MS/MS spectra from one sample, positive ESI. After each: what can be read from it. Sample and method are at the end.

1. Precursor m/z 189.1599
60.0565|0.05
60.0817|0.36 C3H10N+
67.0551|0.01
70.0660|0.24 C4H8N+
74.0720|0.06
84.0815|1.00 C5H10N+
115.0866|0.02
116.0711|0.06 C5H10NO2+ (C4H11N lost)
130.0864|0.82 C6H12NO2+ (C3H9N lost)
133.0981|0.01
144.1136|0.03
144.1383|0.03
158.0924|0.01
172.1082|0.03
189.1599|0.54 C9H21N2O2+ precursor
The ion is C9H21N2O2+. Class: Carboxylic acids and derivatives. Estimated probability 1.00. Retention time: 13 s.

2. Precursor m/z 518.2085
67.0550|0.02
94.0657|0.01
95.0495|0.03
97.0290|0.08 C5H5O2+
98.0606|0.01
111.0442|0.01
112.0761|0.02
113.0599|0.02
116.0709|0.01
122.0603|0.01
123.0445|0.03
140.0707|0.35 C7H10NO2+
141.0545|0.11 C7H9O3+
158.0813|0.20 C7H12NO3+
159.0656|0.02
174.8972|0.03
176.0918|1.00 C7H14NO4+
The ion is C19H36NO15+. Estimated probability 0.95. Retention time: 17 s.

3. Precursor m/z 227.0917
84.0814|0.03
91.0550|0.03
93.0705|0.03
103.0550|0.04
107.0494|0.04
121.0650|0.09 C8H9O+
123.0444|0.04
131.0494|0.06 C9H7O+ (C2H8O4 lost)
134.0361|0.03
137.0599|0.08 C8H9O2+ (C3H6O3 lost)
141.9331|0.02
149.0597|0.12 C9H9O2+ (C2H6O3 lost)
159.0442|0.05 C10H7O2+ (CH8O3 lost)
167.0704|1.00 C9H11O3+ (C2H4O2 lost)
177.0550|0.31 C10H9O3+ (CH6O2 lost)
209.0816|0.09 C11H13O4+ (H2O lost)
The ion is C11H15O5+. Estimated probability 1.00. Retention time: 25 s.

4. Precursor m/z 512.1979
57.9238|0.03
69.0343|0.05 C4H5O+
85.0292|0.48 C4H5O2+
97.0290|0.09 C5H5O2+
111.0444|0.17 C6H7O2+
127.0392|0.09 C6H7O3+
139.0392|0.85 C7H7O3+
145.0499|0.17 C6H9O4+
163.0604|0.10 C6H11O5+
171.0654|1.00 C8H11O4+
297.0971|0.05
348.2548|0.04
434.8647|0.03
467.1314|0.04
Likely formula C20H30O14 ([M+NH4]+, ion C20H34NO14+). Estimated probability 1.00. Retention time: 29 s.

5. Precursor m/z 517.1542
162.1618|0.06
163.0395|0.30 C9H7O3+
192.0400|0.10 C8H9NaO4+•
214.8612|0.06
218.2459|0.06
260.3201|0.06
347.0943|0.11
517.1546|1.00 C20H30NaO14+ precursor
Likely formula C20H30O14 ([M+Na]+, ion C20H30NaO14+). Another ion of the same compound would help confirm this. Estimated probability 0.91. Retention time: 29 s.

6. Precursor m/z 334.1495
61.0294|0.02
69.0345|0.04
85.0292|0.33 C4H5O2+
91.0549|0.03
97.0289|0.08
119.0493|0.02
127.0393|0.07 C6H7O3+
137.0237|0.07
137.0600|1.00 C8H9O2+
145.0499|0.07 C6H9O4+
155.0342|0.05
155.0702|0.12 C8H11O3+
180.0869|0.04 C6H14NO5+
263.0910|0.03
281.1009|0.03
Level 2: 2-Hydroxy-4-(2-hydroxyethyl)phenyl-beta-D-glucopyranoside | C14H20O8 | [M+NH4]+ | OCC1OC(Oc2ccc(CCO)cc2O)C(O)C(O)C1O Regioisomers cannot be ruled out by MS2. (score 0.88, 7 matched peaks). Retention time: 37 s.

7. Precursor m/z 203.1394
55.9353|0.02
57.0709|0.14 C4H9+
72.0451|0.02
72.0815|0.03
74.0973|1.00 C4H12N+
81.0343|0.03
83.0609|0.03
84.0452|0.69 C4H6NO+
84.9603|0.03
85.0291|0.03
86.0971|0.08 C5H12N+
87.0085|0.11 C3H3O3+
87.1004|0.05
89.0602|0.05 C4H9O2+
91.9700|0.02
99.0446|0.07 C5H7O2+
102.0554|0.03
115.0871|0.04 C5H11N2O+ (C4H8O2 lost)
117.0551|0.05 C5H9O3+ (C4H10N2 lost)
125.9612|0.02
130.0501|0.33 C5H8NO3+ (C4H11N lost)
146.9623|0.04
148.9773|0.07
157.1334|0.27 C8H17N2O+ (CH2O2 lost)
158.0809|0.04
185.1407|0.03
186.1127|0.92 C9H16NO3+ (NH3 lost)
203.1389|0.25 C9H19N2O3+ precursor
Likely formula C9H18N2O3 ([M+H]+, ion C9H19N2O3+). Class: Carboxylic acids and derivatives. Estimated probability 0.97. Retention time: 37 s.
Structure candidates for C9H18N2O3 [M+H]+, most likely first: 2-amino-5-(butylamino)-5-oxopentanoic acid, CCCCNC(=O)CCC(N)C(=O)O, p=5%; 2-amino-5-(2-methylpropylamino)-5-oxopentanoic acid, CC(C)CNC(=O)CCC(N)C(=O)O (in silico), p=5%; other, p=90%

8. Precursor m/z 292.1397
55.0552|0.08 C4H7+
67.0186|0.03
72.0816|1.00 C4H10N+
111.0442|0.05 C6H7O2+
118.0865|0.12 C5H12NO2+
121.0288|0.04
129.0183|0.09 C5H5O4+
138.0186|0.06 C6H4NO3+
139.0388|0.05 C7H7O3+
140.0704|0.04
150.0184|0.05 C7H4NO3+
156.0292|0.11 C6H6NO4+
164.0703|0.08 C9H10NO2+
168.0656|0.08
182.0814|0.18 C9H12NO3+
192.0655|0.62 C10H10NO3+
192.1016|0.03
200.0920|0.11 C9H14NO4+ (C3H8O3 lost)
210.0763|0.43 C10H12NO4+ (C2H10O3 lost)
210.1122|0.10 C11H16NO3+ (CH6O4 lost)
228.0866|0.55 C10H14NO5+ (C2H8O2 lost)
228.1216|0.16
246.0973|0.67 C10H16NO6+ (C2H6O lost)
246.1338|0.18 C11H20NO5+ (CH2O2 lost)
256.1175|0.05
274.0934|0.09
274.1259|0.09
292.1379|0.24 C12H22NO7+ precursor
Likely formula C12H21NO7 ([M+H]+, ion C12H22NO7+). Estimated probability 0.96. Retention time: 44 s.
Structure candidates for C12H21NO7 [M+H]+, most likely first: CC(C)C(NC(=O)C1(O)CC(O)C(O)C(O)C1)C(=O)O (in silico), p=20%; other, p=80%

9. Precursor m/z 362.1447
55.0186|0.02
61.0293|0.06 C2H5O2+
69.0343|0.05 C4H5O+
73.0292|0.02
77.8830|0.01
81.0344|0.04 C5H5O+
85.0292|0.52 C4H5O2+
91.0395|0.04 C3H7O3+
97.0290|0.13 C5H5O2+
99.0446|0.04
100.1127|0.16
109.0285|0.03
127.0392|0.11 C6H7O3+
137.0598|1.00 C8H9O2+
145.0495|0.14 C6H9O4+
147.0440|0.07 C9H7O2+
180.0864|0.05 C6H14NO5+
183.0652|0.35 C9H11O4+
188.0707|0.04 C11H10NO2+
195.1279|0.01
200.0915|0.02
201.0309|0.02
The ion is C15H24NO9+. Estimated probability 1.00. Retention time: 44 s.

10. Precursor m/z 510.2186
61.0292|0.03 C2H5O2+
69.0344|0.05 C4H5O+
75.0876|0.01
81.0345|0.02 C5H5O+
85.0291|0.41 C4H5O2+
90.9325|0.02
91.0397|0.03 C3H7O3+
91.0546|0.03 C7H7+
97.0290|0.10 C5H5O2+
109.0285|0.03 C6H5O2+
119.0496|0.05
127.0390|0.08 C6H7O3+
145.0497|0.15 C6H9O4+
151.0754|1.00 C9H11O2+
163.0602|0.04 C6H11O5+
165.0907|0.03
169.0861|0.21 C9H13O3+
193.0859|0.03
219.7686|0.02
235.0953|0.03
277.1072|0.04
295.1180|0.04
325.1123|0.03
331.1399|0.05 C15H23O8+
441.3015|0.02
493.6660|0.02
Level 3: related to the [M+NH4]+ ion of jasminoside R, CC1=C(C(=O)OC2OC(COC3OC(CO)C(O)C(O)C3O)C(O)C(O)C2O)C(C)(C)CC=C1, with +O -CH2 (+1.9793 Da). Formula C21H32O13, [M+NH4]+. Treat the relationship as a lead only. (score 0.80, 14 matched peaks). Retention time: 47 s.

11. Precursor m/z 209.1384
59.0501|0.34 C3H7O+
84.9605|0.11
89.0604|1.00 C4H9O2+
103.0758|0.20 C5H11O2+
121.8381|0.06
133.0860|0.16 C6H13O3+ (C3H8O2 lost)
150.0546|0.07
168.9712|0.05
Likely formula C9H20O5 ([M+H]+, ion C9H21O5+). Estimated probability 0.97. Retention time: 48 s.
Structure candidates for C9H20O5 [M+H]+, most likely first: 2-[2-[2-(2-hydroxyethoxy)ethoxy]ethoxy]propan-1-ol, CC(CO)OCCOCCOCCO (in silico), p=16%; COCCOCCOCCOCCO, p=6%; other, p=78%

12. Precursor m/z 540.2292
79.9295|0.02
84.9067|0.02
85.0292|0.22 C4H5O2+
88.8981|0.02
93.0703|0.03
96.9462|0.03
97.0289|0.07 C5H5O2+
121.0653|0.06 C8H9O+
127.0391|0.07 C6H7O3+
145.0500|0.07 C6H9O4+
163.0601|0.03
167.0706|0.06 C9H11O3+
181.0860|1.00 C10H13O3+
199.0966|0.98 C10H15O4+
211.1813|0.02
432.3329|0.03
Likely formula C22H34O14 ([M+NH4]+, ion C22H38NO14+). Class: Prenol lipids. Estimated probability 0.95. Retention time: 50 s.
Structure candidates for C22H34O14 [M+NH4]+, most likely first: CC1CCC2C(C(=O)OC3OC(CO)C(O)C(O)C3O)=COC(OC3OC(CO)C(O)C(O)C3O)C12, p=16%; CC1CCC2C(C(=O)O)=COC(OC3OC(COC4OC(CO)C(O)C(O)C4O)C(O)C(O)C3O)C12, p=11%; other, p=73%

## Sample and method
Organism: Solanum tuberosum
Instrument: Orbitrap
This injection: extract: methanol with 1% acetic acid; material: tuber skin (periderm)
